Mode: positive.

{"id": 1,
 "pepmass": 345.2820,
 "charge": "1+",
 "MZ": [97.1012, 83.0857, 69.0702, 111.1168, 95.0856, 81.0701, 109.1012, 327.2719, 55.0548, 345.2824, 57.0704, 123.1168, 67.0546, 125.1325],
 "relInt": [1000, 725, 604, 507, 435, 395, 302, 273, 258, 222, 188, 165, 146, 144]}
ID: Ion C20H41O2S+; neutral C20H40O2S, RDBE 1; structure open. Observed at 423 s.
Peak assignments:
- m/z 55.0548 C4H7+
- m/z 57.0704 C4H9+
- m/z 67.0546 C5H7+
- m/z 69.0702 C5H9+
- m/z 81.0701 C6H9+
- m/z 83.0857 C6H11+
- m/z 95.0856 C7H11+
- m/z 97.1012 C7H13+
- m/z 109.1012 C8H13+
- m/z 111.1168 C8H15+
- m/z 123.1168 C9H15+
- m/z 125.1325 C9H17+
- m/z 327.2719 C20H39OS+
- m/z 345.2824 C20H41O2S+ precursor

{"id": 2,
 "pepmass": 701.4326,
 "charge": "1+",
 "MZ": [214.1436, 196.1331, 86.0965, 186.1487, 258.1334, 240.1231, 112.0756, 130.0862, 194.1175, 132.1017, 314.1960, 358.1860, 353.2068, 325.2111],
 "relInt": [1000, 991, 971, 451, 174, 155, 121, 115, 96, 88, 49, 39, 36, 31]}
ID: C34H61N4O11+; most likely C34H57N3O11 as [M+NH4]+. No structure assigned. Likely class: Peptidomimetics. Estimated probability 0.95. Observed at 375 s.
Ranked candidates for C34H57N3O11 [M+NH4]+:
- CCC(C(=O)O)C1C(=O)OC(C(C)C)C(=O)N(C)C(C(C)C)C(=O)OC(C(C)C)C(=O)N(C)C(C(C)C)C(=O)OC(C(C)C)C(=O)N1C (in silico): 0.06
- CC(C)C1OC(=O)C(C(C)C)N(C)C(=O)C(C(C)C)OC(=O)C(C(C)CC(=O)O)N(C)C(=O)C(C(C)C)OC(=O)C(C(C)C)N(C)C1=O (in silico): 0.04
- CCC(C(=O)O)C1OC(=O)C(C(C)C)N(C)C(=O)C(C(C)C)OC(=O)C(C(C)C)N(C)C(=O)C(C(C)C)OC(=O)C(C(C)C)N(C)C1=O (in silico): 0.03
- something else: 0.87
Peak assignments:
- m/z 86.0965 C5H12N+
- m/z 112.0756 C6H10NO+
- m/z 130.0862 C6H12NO2+
- m/z 132.1017 C6H14NO2+
- m/z 186.1487 C10H20NO2+
- m/z 194.1175 C11H16NO2+
- m/z 196.1331 C11H18NO2+
- m/z 214.1436 C11H20NO3+
- m/z 240.1231 C12H18NO4+
- m/z 258.1334 C12H20NO5+
- m/z 314.1960 C16H28NO5+

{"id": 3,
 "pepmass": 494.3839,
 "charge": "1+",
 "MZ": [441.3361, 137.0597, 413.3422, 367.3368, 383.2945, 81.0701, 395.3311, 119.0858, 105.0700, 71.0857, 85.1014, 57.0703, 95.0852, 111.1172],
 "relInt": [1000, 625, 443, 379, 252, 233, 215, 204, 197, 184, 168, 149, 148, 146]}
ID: Ion formula probably C29H52NO5+. Estimated probability 0.86. Observed at 437 s.
Peak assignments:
- m/z 57.0703 C4H9+
- m/z 71.0857 C5H11+
- m/z 81.0701 C6H9+
- m/z 85.1014 C6H13+
- m/z 95.0852 C7H11+
- m/z 105.0700 C8H9+
- m/z 111.1172 C8H15+
- m/z 119.0858 C9H11+
- m/z 137.0597 C8H9O2+
- m/z 367.3368 C27H43+
- m/z 383.2945 C26H39O2+
- m/z 395.3311 C28H43O+
- m/z 413.3422 C28H45O2+
- m/z 441.3361 C29H45O3+

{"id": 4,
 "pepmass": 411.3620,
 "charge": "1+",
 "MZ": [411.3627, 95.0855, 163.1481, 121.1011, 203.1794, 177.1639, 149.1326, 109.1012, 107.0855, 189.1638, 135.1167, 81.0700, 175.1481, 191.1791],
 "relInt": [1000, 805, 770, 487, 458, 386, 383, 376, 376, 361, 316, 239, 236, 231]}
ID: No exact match. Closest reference: Katonic acid methyl ester, COC(=O)C1(C)CCC2(C)CCC3(C)C(=CCC4C5(C)CCC(O)C(C)(C)C5CCC43C)C2C1 ([M+H-H2O]+ 453.3727), shifted by -42.0106 (-C2H2O). 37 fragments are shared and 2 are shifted. Ion formula C29H47O+. The link is tentative. Observed at 464 s.
Peak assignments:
- m/z 81.0700 C6H9+
- m/z 95.0855 C7H11+
- m/z 107.0855 C8H11+
- m/z 109.1012 C8H13+
- m/z 149.1326 C11H17+
- m/z 163.1481 C12H19+
- m/z 175.1481 C13H19+
- m/z 177.1639 C13H21+
- m/z 189.1638 C14H21+
- m/z 191.1791 C14H23+
- m/z 203.1794 C15H23+
- m/z 411.3627 C29H47O+ precursor

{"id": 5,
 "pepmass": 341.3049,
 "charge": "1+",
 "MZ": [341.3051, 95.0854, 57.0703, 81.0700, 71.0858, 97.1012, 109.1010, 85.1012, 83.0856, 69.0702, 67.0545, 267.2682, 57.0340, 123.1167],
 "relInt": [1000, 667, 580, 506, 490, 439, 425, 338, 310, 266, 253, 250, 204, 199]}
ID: Lipid MG 18:0 (C21H42O4, [M+H-H2O]+); chains and positions are not fixed. Estimated probability 0.91. Observed at 419 s.
Peak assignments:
- m/z 57.0340 C3H5O+
- m/z 57.0703 C4H9+
- m/z 67.0545 C5H7+
- m/z 69.0702 C5H9+
- m/z 71.0858 C5H11+
- m/z 81.0700 C6H9+
- m/z 83.0856 C6H11+
- m/z 85.1012 C6H13+
- m/z 95.0854 C7H11+
- m/z 97.1012 C7H13+
- m/z 109.1010 C8H13+
- m/z 123.1167 C9H15+
- m/z 267.2682 C18H35O+
- m/z 341.3051 C21H41O3+ precursor

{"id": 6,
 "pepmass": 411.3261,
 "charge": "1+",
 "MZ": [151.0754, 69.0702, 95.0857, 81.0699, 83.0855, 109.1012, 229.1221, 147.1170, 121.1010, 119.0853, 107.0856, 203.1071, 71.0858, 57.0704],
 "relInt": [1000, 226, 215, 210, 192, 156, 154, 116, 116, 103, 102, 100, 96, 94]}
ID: Not annotated. Observed at 429 s.

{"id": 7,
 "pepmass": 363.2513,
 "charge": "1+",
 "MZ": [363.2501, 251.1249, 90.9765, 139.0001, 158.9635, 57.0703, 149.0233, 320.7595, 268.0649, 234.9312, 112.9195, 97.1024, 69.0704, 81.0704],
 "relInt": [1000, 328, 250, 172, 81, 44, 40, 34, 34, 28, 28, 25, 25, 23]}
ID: C20H36NaO4+; most likely C20H36O4 as [M+Na]+. No structure assigned. Likely class: Fatty Acyls. Estimated probability 0.97. Observed at 521 s.
Ranked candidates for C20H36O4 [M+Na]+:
- Bis(2-ethylhexyl), CCCCC(CC)COC(=O)C=CC(=O)OCC(CC)CCCC: 0.30
- 2-Butenedioic acid (2Z)-, dioctyl ester, CCCCCCCCOC(=O)C=CC(=O)OCCCCCCCC: 0.21
- bis(6-methylheptyl) (Z)-but-2-enedioate, CC(C)CCCCCOC(=O)C=CC(=O)OCCCCCC(C)C: 0.12
- bis(2,4,4-trimethylpentyl) (E)-but-2-enedioate, CC(COC(=O)C=CC(=O)OCC(C)CC(C)(C)C)CC(C)(C)C: 0.07
- bis(3-methylheptyl) but-2-enedioate, CCCCC(C)CCOC(=O)C=CC(=O)OCCC(C)CCCC: 0.04
- something else: 0.26
Peak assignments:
- m/z 57.0703 C4H9+
- m/z 69.0704 C5H9+
- m/z 81.0704 C6H9+
- m/z 139.0001 C4H4NaO4+
- m/z 251.1249 C12H20NaO4+
- m/z 363.2501 C20H36NaO4+ precursor

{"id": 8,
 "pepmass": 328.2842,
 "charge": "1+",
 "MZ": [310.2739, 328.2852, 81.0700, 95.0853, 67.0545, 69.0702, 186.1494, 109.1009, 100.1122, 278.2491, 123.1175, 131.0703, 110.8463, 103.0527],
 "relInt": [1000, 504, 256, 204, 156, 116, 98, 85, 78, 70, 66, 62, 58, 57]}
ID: The ion is C19H38NO3+. Estimated probability 0.99. Observed at 477 s.
Ranked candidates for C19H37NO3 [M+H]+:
- CCCCCCC(O)CC1NC1CCCCCCCC(=O)OC: 0.06
- methyl 12-(5-hydroxy-6-methylpiperidin-2-yl)dodecanoate, COC(=O)CCCCCCCCCCCC1CCC(O)C(C)N1: 0.04
- something else: 0.90
Peak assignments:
- m/z 67.0545 C5H7+
- m/z 69.0702 C5H9+
- m/z 81.0700 C6H9+
- m/z 95.0853 C7H11+
- m/z 100.1122 C6H14N+
- m/z 109.1009 C8H13+
- m/z 123.1175 C9H15+
- m/z 131.0703 C6H11O3+
- m/z 186.1494 C10H20NO2+
- m/z 310.2739 C19H36NO2+
- m/z 328.2852 C19H38NO3+ precursor

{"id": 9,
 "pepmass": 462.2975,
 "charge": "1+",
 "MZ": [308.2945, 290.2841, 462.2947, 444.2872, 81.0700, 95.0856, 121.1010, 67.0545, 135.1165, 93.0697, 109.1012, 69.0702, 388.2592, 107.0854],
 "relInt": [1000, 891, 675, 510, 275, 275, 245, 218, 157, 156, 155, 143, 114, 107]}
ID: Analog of LPE O-18:2; mass difference -2.0157, -H2. (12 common, 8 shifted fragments) Formula C23H44NO6P, [M+H]+. The link is tentative. Observed at 376 s.
Peak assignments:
- m/z 69.0702 C5H9+
- m/z 81.0700 C6H9+
- m/z 93.0697 C7H9+
- m/z 95.0856 C7H11+
- m/z 107.0854 C8H11+
- m/z 109.1012 C8H13+
- m/z 290.2841 C20H36N+
- m/z 308.2945 C20H38NO+
- m/z 462.2947 C23H45NO6P+ precursor

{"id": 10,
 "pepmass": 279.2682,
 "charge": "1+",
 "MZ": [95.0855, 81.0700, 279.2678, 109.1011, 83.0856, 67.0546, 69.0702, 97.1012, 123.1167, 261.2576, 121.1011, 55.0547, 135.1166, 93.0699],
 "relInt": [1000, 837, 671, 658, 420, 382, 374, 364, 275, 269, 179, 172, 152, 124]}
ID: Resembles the [M+H-H2O]+ spectrum of FA 16:1 (m/z 237.2213); the precursor differs by +C3H6. (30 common, 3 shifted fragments) That gives C19H35O+. Suggests C3H6 more (longer chain). Observed at 438 s.
Peak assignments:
- m/z 55.0547 C4H7+
- m/z 67.0546 C5H7+
- m/z 69.0702 C5H9+
- m/z 81.0700 C6H9+
- m/z 83.0856 C6H11+
- m/z 93.0699 C7H9+
- m/z 95.0855 C7H11+
- m/z 97.1012 C7H13+
- m/z 109.1011 C8H13+
- m/z 123.1167 C9H15+
- m/z 261.2576 C19H33+
- m/z 279.2678 C19H35O+ precursor

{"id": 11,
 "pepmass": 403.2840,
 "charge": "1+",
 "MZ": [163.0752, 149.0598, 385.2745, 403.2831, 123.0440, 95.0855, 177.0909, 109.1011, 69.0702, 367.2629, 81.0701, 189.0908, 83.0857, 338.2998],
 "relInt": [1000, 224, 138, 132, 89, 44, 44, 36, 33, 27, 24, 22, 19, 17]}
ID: The ion is C25H39O4+. Estimated probability 0.97. Observed at 413 s.
Peak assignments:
- m/z 95.0855 C7H11+
- m/z 123.0440 C7H7O2+
- m/z 149.0598 C9H9O2+
- m/z 163.0752 C10H11O2+
- m/z 177.0909 C11H13O2+
- m/z 385.2745 C25H37O3+
- m/z 403.2831 C25H39O4+ precursor

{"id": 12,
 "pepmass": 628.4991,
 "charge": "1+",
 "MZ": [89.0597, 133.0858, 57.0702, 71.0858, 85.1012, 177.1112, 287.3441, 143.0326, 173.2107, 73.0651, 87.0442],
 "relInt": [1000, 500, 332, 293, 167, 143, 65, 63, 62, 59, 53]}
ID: C32H70NO10+; most likely C32H66O10 as [M+NH4]+. No structure assigned. Likely class: Organooxygen compounds. Estimated probability 0.96. Observed at 471 s.
Ranked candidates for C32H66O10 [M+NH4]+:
- CCCCCCCCCCCCCCOCCOCCOCCOCCOCCOCCOCCOCCOCCO: 0.50
- something else: 0.50
Peak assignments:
- m/z 57.0702 C4H9+
- m/z 71.0858 C5H11+
- m/z 73.0651 C4H9O+
- m/z 85.1012 C6H13+
- m/z 87.0442 C4H7O2+
- m/z 89.0597 C4H9O2+
- m/z 177.1112 C8H17O4+

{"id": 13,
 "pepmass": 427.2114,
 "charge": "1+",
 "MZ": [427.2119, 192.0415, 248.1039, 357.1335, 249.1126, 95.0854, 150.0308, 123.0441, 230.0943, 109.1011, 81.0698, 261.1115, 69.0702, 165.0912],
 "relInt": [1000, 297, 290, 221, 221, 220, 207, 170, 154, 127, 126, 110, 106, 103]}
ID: [M+H]+ of C25H30O6. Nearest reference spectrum 8-(2,4-dihydroxy-6-pentylphenoxy)-6-hydroxy-3-pentylisochromen-1-one, CCCCCc1cc2cc(O)cc(Oc3c(O)cc(O)cc3CCCCC)c2c(=O)o1; the fit is partial, so an isomer is as likely. (Phenylpropanoids and polyketides / Isocoumarins and derivatives). Observed at 383 s.
Peak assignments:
- m/z 69.0702 C5H9+
- m/z 81.0698 C6H9+
- m/z 95.0854 C7H11+
- m/z 109.1011 C8H13+
- m/z 123.0441 C7H7O2+
- m/z 150.0308 C8H6O3+•
- m/z 192.0415 C10H8O4+•
- m/z 230.0943 C14H14O3+•
- m/z 248.1039 C14H16O4+•
- m/z 249.1126 C14H17O4+
- m/z 261.1115 C15H17O4+
- m/z 357.1335 C20H21O6+
- m/z 427.2119 C25H31O6+ precursor

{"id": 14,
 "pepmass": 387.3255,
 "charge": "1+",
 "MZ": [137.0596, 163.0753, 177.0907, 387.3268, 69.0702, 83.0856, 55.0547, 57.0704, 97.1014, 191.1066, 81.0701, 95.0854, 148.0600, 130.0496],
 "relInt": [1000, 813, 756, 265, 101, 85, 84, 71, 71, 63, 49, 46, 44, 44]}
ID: The ion is C26H43O2+. Estimated probability 0.96. Observed at 419 s.
Peak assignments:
- m/z 55.0547 C4H7+
- m/z 57.0704 C4H9+
- m/z 69.0702 C5H9+
- m/z 81.0701 C6H9+
- m/z 83.0856 C6H11+
- m/z 95.0854 C7H11+
- m/z 97.1014 C7H13+
- m/z 137.0596 C8H9O2+
- m/z 163.0753 C10H11O2+
- m/z 177.0907 C11H13O2+
- m/z 191.1066 C12H15O2+
- m/z 387.3268 C26H43O2+ precursor

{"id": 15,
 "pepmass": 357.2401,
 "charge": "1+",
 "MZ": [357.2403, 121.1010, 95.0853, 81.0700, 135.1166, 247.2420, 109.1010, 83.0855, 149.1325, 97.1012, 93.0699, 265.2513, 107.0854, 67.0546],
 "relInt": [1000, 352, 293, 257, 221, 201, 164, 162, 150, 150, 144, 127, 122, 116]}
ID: Formula C21H34O3 ([M+Na]+), rings plus double bonds: 5. No structure assigned. Observed at 469 s.
Peak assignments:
- m/z 67.0546 C5H7+
- m/z 81.0700 C6H9+
- m/z 83.0855 C6H11+
- m/z 93.0699 C7H9+
- m/z 95.0853 C7H11+
- m/z 97.1012 C7H13+
- m/z 107.0854 C8H11+
- m/z 109.1010 C8H13+
- m/z 149.1325 C11H17+
- m/z 247.2420 C18H31+
- m/z 357.2403 C21H34NaO3+ precursor

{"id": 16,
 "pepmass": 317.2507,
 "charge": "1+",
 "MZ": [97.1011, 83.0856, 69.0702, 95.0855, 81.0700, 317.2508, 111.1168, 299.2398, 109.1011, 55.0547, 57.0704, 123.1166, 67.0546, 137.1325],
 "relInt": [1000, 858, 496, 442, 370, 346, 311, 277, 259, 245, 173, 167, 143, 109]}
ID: Ion formula probably C18H37O2S+. Estimated probability 0.69. Observed at 373 s.
Ranked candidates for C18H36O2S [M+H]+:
- 17-methylsulfinylheptadecan-2-one, CC(=O)CCCCCCCCCCCCCCCS(C)=O: 0.15
- something else: 0.85
Peak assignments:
- m/z 55.0547 C4H7+
- m/z 57.0704 C4H9+
- m/z 67.0546 C5H7+
- m/z 69.0702 C5H9+
- m/z 81.0700 C6H9+
- m/z 83.0856 C6H11+
- m/z 95.0855 C7H11+
- m/z 97.1011 C7H13+
- m/z 109.1011 C8H13+
- m/z 111.1168 C8H15+
- m/z 123.1166 C9H15+
- m/z 137.1325 C10H17+
- m/z 299.2398 C18H35OS+
- m/z 317.2508 C18H37O2S+ precursor

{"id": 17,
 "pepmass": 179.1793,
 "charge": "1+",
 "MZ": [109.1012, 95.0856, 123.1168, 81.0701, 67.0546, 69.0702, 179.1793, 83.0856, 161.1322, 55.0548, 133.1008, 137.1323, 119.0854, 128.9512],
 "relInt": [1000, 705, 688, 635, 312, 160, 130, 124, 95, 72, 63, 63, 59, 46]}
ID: The ion is C13H23+. Estimated probability 1.00. Observed at 459 s.
Peak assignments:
- m/z 55.0548 C4H7+
- m/z 67.0546 C5H7+
- m/z 69.0702 C5H9+
- m/z 81.0701 C6H9+
- m/z 83.0856 C6H11+
- m/z 95.0856 C7H11+
- m/z 109.1012 C8H13+
- m/z 123.1168 C9H15+
- m/z 137.1323 C10H17+
- m/z 179.1793 C13H23+ precursor

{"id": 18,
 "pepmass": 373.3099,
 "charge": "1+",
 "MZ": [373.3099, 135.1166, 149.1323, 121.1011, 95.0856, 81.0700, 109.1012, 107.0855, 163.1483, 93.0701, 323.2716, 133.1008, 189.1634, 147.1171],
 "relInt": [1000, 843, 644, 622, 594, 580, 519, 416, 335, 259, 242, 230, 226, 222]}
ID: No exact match. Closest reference: Lithocholic acid, CC(CCC(=O)O)C1CCC2C3CCC4CC(O)CCC4(C)C3CCC12C ([M+H-H2O]+ 359.2945), shifted by +14.0157 (+CH2). 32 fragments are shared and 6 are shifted. That gives C25H41O2+. Likely change: one more CH2 (methylated form or homolog). Observed at 482 s.
Peak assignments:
- m/z 81.0700 C6H9+
- m/z 93.0701 C7H9+
- m/z 95.0856 C7H11+
- m/z 107.0855 C8H11+
- m/z 109.1012 C8H13+
- m/z 149.1323 C11H17+
- m/z 163.1483 C12H19+
- m/z 189.1634 C14H21+
- m/z 373.3099 C25H41O2+ precursor

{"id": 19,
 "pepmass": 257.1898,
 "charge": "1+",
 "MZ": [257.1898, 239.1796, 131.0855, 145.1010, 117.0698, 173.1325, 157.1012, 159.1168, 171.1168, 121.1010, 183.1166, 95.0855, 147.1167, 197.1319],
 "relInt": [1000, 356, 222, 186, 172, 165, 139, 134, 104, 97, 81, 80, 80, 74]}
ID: Level 3: related to the [M+H-H2O]+ ion of Androsterone, CC12CCC3C(CCC4CC(O)CCC43C)C1CCC2=O, with -CH4 (-16.0313 Da). 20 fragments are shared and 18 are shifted. Ion formula C18H25O+. Treat the relationship as a lead only. Observed at 404 s.
Peak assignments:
- m/z 95.0855 C7H11+
- m/z 117.0698 C9H9+
- m/z 131.0855 C10H11+
- m/z 157.1012 C12H13+
- m/z 159.1168 C12H15+
- m/z 171.1168 C13H15+
- m/z 173.1325 C13H17+
- m/z 183.1166 C14H15+
- m/z 197.1319 C15H17+
- m/z 239.1796 C18H23+
- m/z 257.1898 C18H25O+ precursor

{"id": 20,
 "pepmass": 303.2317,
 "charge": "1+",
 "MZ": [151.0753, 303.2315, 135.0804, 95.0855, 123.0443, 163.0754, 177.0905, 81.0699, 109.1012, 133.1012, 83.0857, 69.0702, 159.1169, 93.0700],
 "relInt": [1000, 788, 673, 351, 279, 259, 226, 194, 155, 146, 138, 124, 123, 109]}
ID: The ion is C20H31O2+. Estimated probability 1.00. Observed at 446 s.
Peak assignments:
- m/z 69.0702 C5H9+
- m/z 81.0699 C6H9+
- m/z 83.0857 C6H11+
- m/z 93.0700 C7H9+
- m/z 95.0855 C7H11+
- m/z 109.1012 C8H13+
- m/z 123.0443 C7H7O2+
- m/z 135.0804 C9H11O+
- m/z 151.0753 C9H11O2+
- m/z 159.1169 C12H15+
- m/z 163.0754 C10H11O2+
- m/z 177.0905 C11H13O2+
- m/z 303.2315 C20H31O2+ precursor

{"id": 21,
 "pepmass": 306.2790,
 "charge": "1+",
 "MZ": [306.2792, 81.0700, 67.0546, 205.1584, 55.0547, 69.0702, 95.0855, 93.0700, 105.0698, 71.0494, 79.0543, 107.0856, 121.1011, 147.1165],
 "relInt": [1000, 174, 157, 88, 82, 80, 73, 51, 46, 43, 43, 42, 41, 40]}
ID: Ion formula probably C20H36NO+. Estimated probability 0.80. Observed at 436 s.
Peak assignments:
- m/z 55.0547 C4H7+
- m/z 67.0546 C5H7+
- m/z 69.0702 C5H9+
- m/z 71.0494 C4H7O+
- m/z 79.0543 C6H7+
- m/z 81.0700 C6H9+
- m/z 93.0700 C7H9+
- m/z 95.0855 C7H11+
- m/z 105.0698 C8H9+
- m/z 107.0856 C8H11+
- m/z 205.1584 C14H21O+
- m/z 306.2792 C20H36NO+ precursor

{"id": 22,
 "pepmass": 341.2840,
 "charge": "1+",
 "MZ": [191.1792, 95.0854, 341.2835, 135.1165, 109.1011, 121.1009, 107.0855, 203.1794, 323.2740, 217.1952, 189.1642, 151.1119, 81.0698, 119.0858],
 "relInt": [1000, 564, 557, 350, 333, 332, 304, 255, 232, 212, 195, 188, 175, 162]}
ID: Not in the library, but it fragments like 17(21)-Hopen-6-one (CC(C)C1=C2CCC3(C)C(CCC4C5(C)CCCC(C)(C)C5C(=O)CC43C)C2(C)CC1) offset by -84.0939 = -C6H12. (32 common, 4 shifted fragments) Likely C24H36O, observed as [M+H]+. The link is tentative. Observed at 367 s.
Peak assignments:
- m/z 81.0698 C6H9+
- m/z 95.0854 C7H11+
- m/z 107.0855 C8H11+
- m/z 109.1011 C8H13+
- m/z 119.0858 C9H11+
- m/z 151.1119 C10H15O+
- m/z 189.1642 C14H21+
- m/z 191.1792 C14H23+
- m/z 203.1794 C15H23+
- m/z 217.1952 C16H25+
- m/z 323.2740 C24H35+
- m/z 341.2835 C24H37O+ precursor

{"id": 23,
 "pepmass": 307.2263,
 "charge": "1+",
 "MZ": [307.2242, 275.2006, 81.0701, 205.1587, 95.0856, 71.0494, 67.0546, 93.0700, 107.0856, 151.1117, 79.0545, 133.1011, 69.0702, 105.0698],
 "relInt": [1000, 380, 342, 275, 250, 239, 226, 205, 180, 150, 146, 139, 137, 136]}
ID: Unknown. Observed at 435 s.

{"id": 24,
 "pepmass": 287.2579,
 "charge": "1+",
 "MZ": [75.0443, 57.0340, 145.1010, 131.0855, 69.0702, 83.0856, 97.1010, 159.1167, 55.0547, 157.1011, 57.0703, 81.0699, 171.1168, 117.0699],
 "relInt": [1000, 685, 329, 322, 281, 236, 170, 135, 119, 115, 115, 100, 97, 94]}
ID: C17H35O3+; most likely C17H34O3 as [M+H]+. No structure assigned. Estimated probability 0.91. Observed at 373 s.
Peak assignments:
- m/z 55.0547 C4H7+
- m/z 57.0340 C3H5O+
- m/z 57.0703 C4H9+
- m/z 69.0702 C5H9+
- m/z 75.0443 C3H7O2+
- m/z 81.0699 C6H9+
- m/z 83.0856 C6H11+
- m/z 97.1010 C7H13+

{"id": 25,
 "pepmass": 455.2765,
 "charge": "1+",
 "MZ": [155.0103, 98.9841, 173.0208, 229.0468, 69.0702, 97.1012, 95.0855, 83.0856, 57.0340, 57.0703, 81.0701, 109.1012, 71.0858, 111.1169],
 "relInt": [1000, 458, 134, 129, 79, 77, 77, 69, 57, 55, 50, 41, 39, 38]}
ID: The ion is C21H44O8P+. Likely class: Glycerophospholipids. Estimated probability 0.98. Observed at 369 s.
Peak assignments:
- m/z 57.0340 C3H5O+
- m/z 57.0703 C4H9+
- m/z 69.0702 C5H9+
- m/z 81.0701 C6H9+
- m/z 83.0856 C6H11+
- m/z 95.0855 C7H11+
- m/z 97.1012 C7H13+
- m/z 98.9841 H4O4P+
- m/z 109.1012 C8H13+
- m/z 155.0103 C3H8O5P+
- m/z 173.0208 C3H10O6P+
- m/z 229.0468 C6H14O7P+

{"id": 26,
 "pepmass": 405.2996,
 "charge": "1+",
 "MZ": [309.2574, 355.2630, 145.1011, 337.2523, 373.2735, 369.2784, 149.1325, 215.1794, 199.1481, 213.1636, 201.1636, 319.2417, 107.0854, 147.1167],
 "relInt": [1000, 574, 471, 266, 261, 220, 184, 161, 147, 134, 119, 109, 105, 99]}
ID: [M+H]+, C25H40O4, COC(=O)CCC(C)C1CCC2C3CCC4CC(O)CCC4(C)C3CC(=O)C12C, methyl (3alpha)-3-hydroxy-12-oxocholan-24-oate [level 2]. (Lipids and lipid-like molecules / Steroids and steroid derivatives). Observed at 384 s.
Peak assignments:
- m/z 107.0854 C8H11+
- m/z 149.1325 C11H17+
- m/z 199.1481 C15H19+
- m/z 201.1636 C15H21+
- m/z 213.1636 C16H21+
- m/z 215.1794 C16H23+
- m/z 309.2574 C23H33+
- m/z 319.2417 C24H31+
- m/z 337.2523 C24H33O+
- m/z 355.2630 C24H35O2+
- m/z 369.2784 C25H37O2+
- m/z 373.2735 C24H37O3+

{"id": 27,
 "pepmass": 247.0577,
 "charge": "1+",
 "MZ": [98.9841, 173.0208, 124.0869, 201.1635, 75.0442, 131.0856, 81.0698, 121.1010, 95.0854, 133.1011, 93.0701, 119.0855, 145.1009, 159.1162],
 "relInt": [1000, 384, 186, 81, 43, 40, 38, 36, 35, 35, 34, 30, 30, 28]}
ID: The ion is C6H16O8P+. This ion alone may not settle the call. Estimated probability 0.94. Observed at 363 s.
Peak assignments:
- m/z 75.0442 C3H7O2+
- m/z 98.9841 H4O4P+
- m/z 173.0208 C3H10O6P+

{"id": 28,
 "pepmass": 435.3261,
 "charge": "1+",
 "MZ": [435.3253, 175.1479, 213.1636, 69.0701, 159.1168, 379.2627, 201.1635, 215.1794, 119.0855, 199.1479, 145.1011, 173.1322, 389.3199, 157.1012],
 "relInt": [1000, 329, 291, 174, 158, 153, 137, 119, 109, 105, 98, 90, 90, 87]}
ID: The ion is C30H43O2+. Estimated probability 1.00. Observed at 402 s.
Peak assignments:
- m/z 69.0701 C5H9+
- m/z 119.0855 C9H11+
- m/z 157.1012 C12H13+
- m/z 159.1168 C12H15+
- m/z 173.1322 C13H17+
- m/z 175.1479 C13H19+
- m/z 199.1479 C15H19+
- m/z 201.1635 C15H21+
- m/z 213.1636 C16H21+
- m/z 215.1794 C16H23+
- m/z 379.2627 C26H35O2+
- m/z 389.3199 C29H41+
- m/z 435.3253 C30H43O2+ precursor

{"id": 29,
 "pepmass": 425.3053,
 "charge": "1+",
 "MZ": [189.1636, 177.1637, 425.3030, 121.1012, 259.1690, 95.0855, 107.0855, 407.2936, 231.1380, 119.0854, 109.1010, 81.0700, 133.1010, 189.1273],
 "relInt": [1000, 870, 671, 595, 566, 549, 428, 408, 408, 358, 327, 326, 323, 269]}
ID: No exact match. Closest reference: Betulonic acid, C=C(C)C1CCC2(C(=O)O)CCC3(C)C(CCC4C5(C)CCC(=O)C(C)(C)C5CCC43C)C12 ([M+H]+ 455.3520), shifted by -30.0470 (-C2H6). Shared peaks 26, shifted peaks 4. Formula C28H40O3, [M+H]+. The link is tentative. Observed at 361 s.
Peak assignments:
- m/z 81.0700 C6H9+
- m/z 95.0855 C7H11+
- m/z 107.0855 C8H11+
- m/z 109.1010 C8H13+
- m/z 119.0854 C9H11+
- m/z 177.1637 C13H21+
- m/z 189.1636 C14H21+
- m/z 259.1690 C17H23O2+
- m/z 407.2936 C28H39O2+
- m/z 425.3030 C28H41O3+ precursor

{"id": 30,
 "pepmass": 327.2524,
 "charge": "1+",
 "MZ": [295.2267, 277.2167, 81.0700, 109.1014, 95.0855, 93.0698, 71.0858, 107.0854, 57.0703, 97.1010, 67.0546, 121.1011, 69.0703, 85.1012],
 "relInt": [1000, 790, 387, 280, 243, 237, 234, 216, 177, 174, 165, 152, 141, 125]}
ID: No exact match. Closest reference: FA 18:1;O methyl ester ([M+H-H2O]+ 295.2632), shifted by +31.9898 (+O2). 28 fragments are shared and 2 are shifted. That gives C19H35O4+. Likely change: two more oxygens. The link is tentative. Observed at 418 s.
Peak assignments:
- m/z 57.0703 C4H9+
- m/z 67.0546 C5H7+
- m/z 69.0703 C5H9+
- m/z 71.0858 C5H11+
- m/z 81.0700 C6H9+
- m/z 85.1012 C6H13+
- m/z 93.0698 C7H9+
- m/z 95.0855 C7H11+
- m/z 97.1010 C7H13+
- m/z 107.0854 C8H11+
- m/z 109.1014 C8H13+
- m/z 277.2167 C18H29O2+
- m/z 295.2267 C18H31O3+

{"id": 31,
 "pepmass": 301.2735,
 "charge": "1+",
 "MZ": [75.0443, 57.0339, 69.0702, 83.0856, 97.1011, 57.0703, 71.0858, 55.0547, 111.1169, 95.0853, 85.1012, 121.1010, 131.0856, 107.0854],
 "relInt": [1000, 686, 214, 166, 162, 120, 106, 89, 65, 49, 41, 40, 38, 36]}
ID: C18H37O3+; most likely C18H36O3 as [M+H]+. No structure assigned. Estimated probability 0.96. Observed at 391 s.
Peak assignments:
- m/z 55.0547 C4H7+
- m/z 57.0339 C3H5O+
- m/z 57.0703 C4H9+
- m/z 69.0702 C5H9+
- m/z 71.0858 C5H11+
- m/z 75.0443 C3H7O2+
- m/z 83.0856 C6H11+
- m/z 85.1012 C6H13+
- m/z 95.0853 C7H11+
- m/z 97.1011 C7H13+
- m/z 111.1169 C8H15+

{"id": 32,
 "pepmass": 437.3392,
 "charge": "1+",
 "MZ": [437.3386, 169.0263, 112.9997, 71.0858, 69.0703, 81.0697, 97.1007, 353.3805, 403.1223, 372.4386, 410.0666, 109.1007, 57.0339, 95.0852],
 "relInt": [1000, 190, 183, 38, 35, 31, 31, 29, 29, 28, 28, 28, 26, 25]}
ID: The ion is C28H46NaO2+. Likely class: Steroids and steroid derivatives. This ion alone may not settle the call. Estimated probability 0.93. Observed at 520 s.
Peak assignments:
- m/z 57.0339 C3H5O+
- m/z 69.0703 C5H9+
- m/z 71.0858 C5H11+
- m/z 81.0697 C6H9+
- m/z 95.0852 C7H11+
- m/z 97.1007 C7H13+
- m/z 109.1007 C8H13+
- m/z 169.0263 C9H6NaO2+
- m/z 437.3386 C28H46NaO2+ precursor

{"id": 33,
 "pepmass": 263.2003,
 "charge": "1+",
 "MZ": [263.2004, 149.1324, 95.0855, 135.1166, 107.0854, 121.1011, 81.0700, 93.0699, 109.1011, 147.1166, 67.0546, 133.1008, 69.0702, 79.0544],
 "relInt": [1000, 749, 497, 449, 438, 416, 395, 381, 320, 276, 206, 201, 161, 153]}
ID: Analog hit: FA 18:3;O | [M+H-H2O]+ | delta -14.0157 | -CH2. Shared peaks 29, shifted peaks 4. That gives C17H27O2+. The formula is firmer than the structure. Observed at 408 s.
Peak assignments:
- m/z 67.0546 C5H7+
- m/z 69.0702 C5H9+
- m/z 79.0544 C6H7+
- m/z 81.0700 C6H9+
- m/z 93.0699 C7H9+
- m/z 95.0855 C7H11+
- m/z 107.0854 C8H11+
- m/z 109.1011 C8H13+
- m/z 149.1324 C11H17+
- m/z 263.2004 C17H27O2+ precursor

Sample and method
Source given for the study: environmental samples
Acquired on: Q Exactive
Sample: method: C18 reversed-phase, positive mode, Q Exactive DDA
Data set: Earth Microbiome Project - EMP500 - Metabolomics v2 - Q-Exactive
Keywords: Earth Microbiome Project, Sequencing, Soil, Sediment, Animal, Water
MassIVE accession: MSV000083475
